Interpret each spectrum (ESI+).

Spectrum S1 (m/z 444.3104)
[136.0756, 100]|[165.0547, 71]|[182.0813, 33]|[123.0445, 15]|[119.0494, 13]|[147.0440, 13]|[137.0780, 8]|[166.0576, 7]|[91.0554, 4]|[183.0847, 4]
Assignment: Lipid FA 18:2 amide of tyrosine (C27H41NO4, [M+H]+), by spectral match. (N-acyl amide). Retention 7.2 min.
Peak formulas, by exact mass: 119.0494 = C8H7O+ | 123.0445 = C7H7O2+ | 136.0756 = C8H10NO+ | 147.0440 = C9H7O2+ | 165.0547 = C9H9O3+ | 182.0813 = C9H12NO3+

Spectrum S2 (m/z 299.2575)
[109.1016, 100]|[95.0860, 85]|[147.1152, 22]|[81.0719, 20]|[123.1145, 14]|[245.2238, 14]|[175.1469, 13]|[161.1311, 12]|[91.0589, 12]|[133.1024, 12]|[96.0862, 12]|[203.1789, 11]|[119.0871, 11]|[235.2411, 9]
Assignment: The ion is C18H35O3+. Estimated probability 0.99. Retention 7.3 min.
Peak formulas, by exact mass: 95.0860 = C7H11+ | 109.1016 = C8H13+ | 203.1789 = C15H23+ (C3H12O3 lost) | 235.2411 = C17H31+ (CH2O2 + H2O lost)

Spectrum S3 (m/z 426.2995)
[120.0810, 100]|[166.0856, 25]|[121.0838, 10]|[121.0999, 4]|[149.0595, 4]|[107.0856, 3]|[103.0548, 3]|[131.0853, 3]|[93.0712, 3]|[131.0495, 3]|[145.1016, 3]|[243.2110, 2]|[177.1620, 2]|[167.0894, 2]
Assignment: Ion C27H40NO3+, likely [M+H]+ of C27H39NO3; structure open. Class: Carboxylic acids and derivatives. Estimated probability 0.98. Retention 7.6 min.
Peak formulas, by exact mass: 120.0810 = C8H10N+ | 149.0595 = C9H9O2+ | 166.0856 = C9H12NO2+

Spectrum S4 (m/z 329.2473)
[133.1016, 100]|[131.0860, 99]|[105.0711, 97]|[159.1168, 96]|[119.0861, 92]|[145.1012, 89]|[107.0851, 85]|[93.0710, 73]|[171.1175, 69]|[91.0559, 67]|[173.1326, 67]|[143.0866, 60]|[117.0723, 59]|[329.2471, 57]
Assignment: The ion is C22H33O2+. Estimated probability 1.00. Retention 7.8 min.
Peak formulas, by exact mass: 107.0851 = C8H11+ | 119.0861 = C9H11+ | 131.0860 = C10H11+ | 133.1016 = C10H13+ | 143.0866 = C11H11+ | 145.1012 = C11H13+ | 159.1168 = C12H15+ | 171.1175 = C13H15+ | 173.1326 = C13H17+ | 329.2471 = C22H33O2+ (precursor)

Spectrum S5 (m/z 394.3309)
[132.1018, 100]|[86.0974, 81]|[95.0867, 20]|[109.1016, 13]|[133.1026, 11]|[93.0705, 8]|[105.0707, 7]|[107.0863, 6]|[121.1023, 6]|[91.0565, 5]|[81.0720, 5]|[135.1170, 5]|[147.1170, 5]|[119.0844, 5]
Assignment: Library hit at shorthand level: FA 18:2 amide of leucine | C24H43NO3 | [M+H]+. Belongs to N-acyl amide. Retention 7.9 min.
Peak formulas, by exact mass: 86.0974 = C5H12N+ | 93.0705 = C7H9+ | 105.0707 = C8H9+ | 107.0863 = C8H11+ | 109.1016 = C8H13+ | 132.1018 = C6H14NO2+ | 135.1170 = C10H15+ | 147.1170 = C11H15+

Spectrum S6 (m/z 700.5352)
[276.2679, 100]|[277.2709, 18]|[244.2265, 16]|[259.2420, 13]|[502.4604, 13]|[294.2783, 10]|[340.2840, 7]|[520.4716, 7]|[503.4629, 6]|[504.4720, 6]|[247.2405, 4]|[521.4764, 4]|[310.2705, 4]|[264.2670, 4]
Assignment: Lipid HexCer 33:2;O3 (C39H73NO9, [M+H]+); chains and positions are not fixed. Estimated probability 0.94. Retention 8.9 min.
Peak formulas, by exact mass: 244.2265 = C14H30NO2+ | 259.2420 = C19H31+ | 276.2679 = C19H34N+ | 294.2783 = C19H36NO+ | 340.2840 = C20H38NO3+ | 502.4604 = C33H60NO2+ | 520.4716 = C33H62NO3+

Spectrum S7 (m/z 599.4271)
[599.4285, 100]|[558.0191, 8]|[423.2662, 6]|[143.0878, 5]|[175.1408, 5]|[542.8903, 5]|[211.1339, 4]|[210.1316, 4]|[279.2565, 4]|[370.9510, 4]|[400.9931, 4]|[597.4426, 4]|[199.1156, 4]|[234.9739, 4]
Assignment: No confident match or formula. Retention 9.0 min.

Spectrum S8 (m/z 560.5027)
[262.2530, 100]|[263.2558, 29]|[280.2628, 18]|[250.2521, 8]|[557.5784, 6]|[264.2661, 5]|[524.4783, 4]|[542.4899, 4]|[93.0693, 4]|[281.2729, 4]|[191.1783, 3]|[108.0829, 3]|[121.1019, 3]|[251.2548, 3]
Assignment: Ion C36H66NO3+, likely [M+H]+ of C36H65NO3; structure open. Class: Sphingolipids. Estimated probability 0.95. Retention 9.9 min.
Peak formulas, by exact mass: 250.2521 = C17H32N+ | 262.2530 = C18H32N+ | 280.2628 = C18H34NO+

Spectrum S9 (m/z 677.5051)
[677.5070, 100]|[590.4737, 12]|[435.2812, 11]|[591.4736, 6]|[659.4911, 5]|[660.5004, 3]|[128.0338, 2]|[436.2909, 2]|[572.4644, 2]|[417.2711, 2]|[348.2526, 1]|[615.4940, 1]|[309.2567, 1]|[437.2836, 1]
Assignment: Ion C37H70N2NaO7+, likely [M+Na]+ of C37H70N2O7; structure open. Estimated probability 0.95. Retention 9.9 min.
Peak formulas, by exact mass: 128.0338 = C5H6NO3+ | 417.2711 = C22H38N2NaO4+ | 435.2812 = C22H40N2NaO5+ | 572.4644 = C34H63NNaO4+ | 590.4737 = C34H65NNaO5+ (C3H5NO2 lost) | 677.5070 = C37H70N2NaO7+ (precursor)
Possible structures for C37H70N2O7 [M+Na]+ (probability): 0.48 CC(C)CCCCCCCCCCCC(=O)OC(CCCCCCCCCCCC(C)C)CC(=O)NCC(=O)NC(CO)C(=O)O | 0.07 NAGlySer 15:0/17:0, CCCCCCCCCCCCCCC(=O)OC(CCCCCCCC)CCCCCCCC(=O)NCC(=O)NC(CO)C(=O)O | 0.05 CCCC(C)CCCCCCCCCC(CC(=O)NCC(=O)NC(CO)C(=O)O)OC(=O)CCCCCCCCCCCC(C)C | 0.40 none of these

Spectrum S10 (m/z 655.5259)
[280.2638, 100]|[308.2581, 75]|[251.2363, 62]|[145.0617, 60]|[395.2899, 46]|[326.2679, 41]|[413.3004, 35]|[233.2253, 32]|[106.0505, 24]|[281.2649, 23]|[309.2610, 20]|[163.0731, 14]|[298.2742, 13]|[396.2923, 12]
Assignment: Ion C37H71N2O7+, likely [M+H]+ of C37H70N2O7; structure open. Class: Carboxylic acids and derivatives. Estimated probability 0.99. Retention 10.0 min.
Peak formulas, by exact mass: 106.0505 = C3H8NO3+ | 145.0617 = C5H9N2O3+ | 251.2363 = C17H31O+ | 280.2638 = C18H34NO+ | 298.2742 = C18H36NO2+ | 308.2581 = C19H34NO2+ | 326.2679 = C19H36NO3+ | 395.2899 = C22H39N2O4+ | 413.3004 = C22H41N2O5+
Possible structures for C37H70N2O7 [M+H]+ (probability): 0.49 CC(C)CCCCCCCCCCCC(=O)OC(CCCCCCCCCCCC(C)C)CC(=O)NCC(=O)NC(CO)C(=O)O | 0.05 NAGlySer 15:0/17:0, CCCCCCCCCCCCCCC(=O)OC(CCCCCCCC)CCCCCCCC(=O)NCC(=O)NC(CO)C(=O)O | 0.46 none of these

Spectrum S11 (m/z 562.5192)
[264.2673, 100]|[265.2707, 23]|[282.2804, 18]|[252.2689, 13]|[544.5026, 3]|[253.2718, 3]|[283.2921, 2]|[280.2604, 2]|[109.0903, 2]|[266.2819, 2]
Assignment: ceramide; Cer 18:1;O2/18:2; C36H67NO3; [M+H]+. Retention 10.1 min.
Peak formulas, by exact mass: 252.2689 = C17H34N+ | 282.2804 = C18H36NO+

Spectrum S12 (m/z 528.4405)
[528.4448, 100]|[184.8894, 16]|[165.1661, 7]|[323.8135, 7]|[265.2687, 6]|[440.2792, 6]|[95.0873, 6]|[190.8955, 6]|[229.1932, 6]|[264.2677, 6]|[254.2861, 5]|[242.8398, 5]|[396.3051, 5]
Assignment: No confident match or formula. Retention 10.2 min.

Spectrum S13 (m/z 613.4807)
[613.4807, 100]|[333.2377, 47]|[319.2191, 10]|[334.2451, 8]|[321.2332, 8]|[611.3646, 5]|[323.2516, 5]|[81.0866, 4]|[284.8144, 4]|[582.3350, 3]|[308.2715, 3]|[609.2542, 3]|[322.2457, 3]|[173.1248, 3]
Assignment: No confident match or formula. Retention 10.2 min.

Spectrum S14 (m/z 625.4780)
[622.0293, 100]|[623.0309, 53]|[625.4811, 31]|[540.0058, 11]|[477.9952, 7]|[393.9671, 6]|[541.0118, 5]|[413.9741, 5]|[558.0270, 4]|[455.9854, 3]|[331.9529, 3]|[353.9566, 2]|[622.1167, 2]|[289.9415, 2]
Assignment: Unknown. Retention 10.3 min.

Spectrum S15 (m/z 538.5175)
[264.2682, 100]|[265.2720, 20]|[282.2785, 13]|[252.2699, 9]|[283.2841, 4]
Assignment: Level 3: Cer 18:1;O2/16:0 | C34H67NO3 | [M+H]+. Retention 10.5 min.
Peak formulas, by exact mass: 252.2699 = C17H34N+ | 264.2682 = C18H34N+ | 282.2785 = C18H36NO+

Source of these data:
Species: Mus musculus
Mass spectrometer: impact
Material: caecum tissue
Method: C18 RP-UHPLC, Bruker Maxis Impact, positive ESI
Extract: methanol-water (1:1)
Health: healthy
Dataset: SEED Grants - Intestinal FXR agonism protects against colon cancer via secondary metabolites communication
